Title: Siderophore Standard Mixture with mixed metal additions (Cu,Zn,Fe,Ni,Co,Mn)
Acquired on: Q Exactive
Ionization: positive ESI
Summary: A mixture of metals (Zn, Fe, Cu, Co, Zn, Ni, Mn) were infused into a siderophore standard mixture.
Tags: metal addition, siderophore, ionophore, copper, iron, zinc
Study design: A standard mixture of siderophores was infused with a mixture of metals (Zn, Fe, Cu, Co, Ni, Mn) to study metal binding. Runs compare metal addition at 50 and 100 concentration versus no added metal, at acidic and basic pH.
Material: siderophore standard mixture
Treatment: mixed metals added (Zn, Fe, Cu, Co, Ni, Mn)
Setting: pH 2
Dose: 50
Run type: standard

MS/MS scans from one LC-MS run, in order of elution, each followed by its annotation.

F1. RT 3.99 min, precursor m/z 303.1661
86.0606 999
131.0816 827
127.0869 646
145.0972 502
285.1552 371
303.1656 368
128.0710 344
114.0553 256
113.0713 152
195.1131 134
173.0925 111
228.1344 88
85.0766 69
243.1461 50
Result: Composition C12H23N4O5+; not identified further. (p = 1.00).
Fragment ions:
- 85.0766 C4H9N2+
- 86.0606 C4H8NO+
- 113.0713 C5H9N2O+
- 114.0553 C5H8NO2+
- 127.0869 C6H11N2O+
- 128.0710 C6H10NO2+
- 131.0816 C5H11N2O2+
- 145.0972 C6H13N2O2+
- 173.0925 C7H13N2O3+
- 195.1131 C10H15N2O2+
- 228.1344 C10H18N3O3+
- 243.1461 C10H19N4O3+
- 285.1552 C12H21N4O4+
- 303.1656 precursor

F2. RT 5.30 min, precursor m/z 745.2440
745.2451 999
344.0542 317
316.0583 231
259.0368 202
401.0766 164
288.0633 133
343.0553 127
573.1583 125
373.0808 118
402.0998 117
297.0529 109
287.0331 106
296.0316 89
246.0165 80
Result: Not annotated.

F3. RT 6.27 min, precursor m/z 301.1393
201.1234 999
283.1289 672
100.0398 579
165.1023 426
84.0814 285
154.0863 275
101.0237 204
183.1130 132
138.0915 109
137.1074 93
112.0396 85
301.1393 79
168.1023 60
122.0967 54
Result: Composition C13H21N2O6+; not identified further. (p = 1.00).
Fragment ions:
- 84.0814 C5H10N+
- 100.0398 C4H6NO2+
- 101.0237 C4H5O3+
- 112.0396 C5H6NO2+
- 122.0967 C8H12N+
- 137.1074 C8H13N2+
- 138.0915 C8H12NO+
- 154.0863 C8H12NO2+
- 165.1023 C9H13N2O+
- 168.1023 C9H14NO2+
- 183.1130 C9H15N2O2+
- 201.1234 C9H17N2O3+
- 283.1289 C13H19N2O5+
- 301.1393 precursor
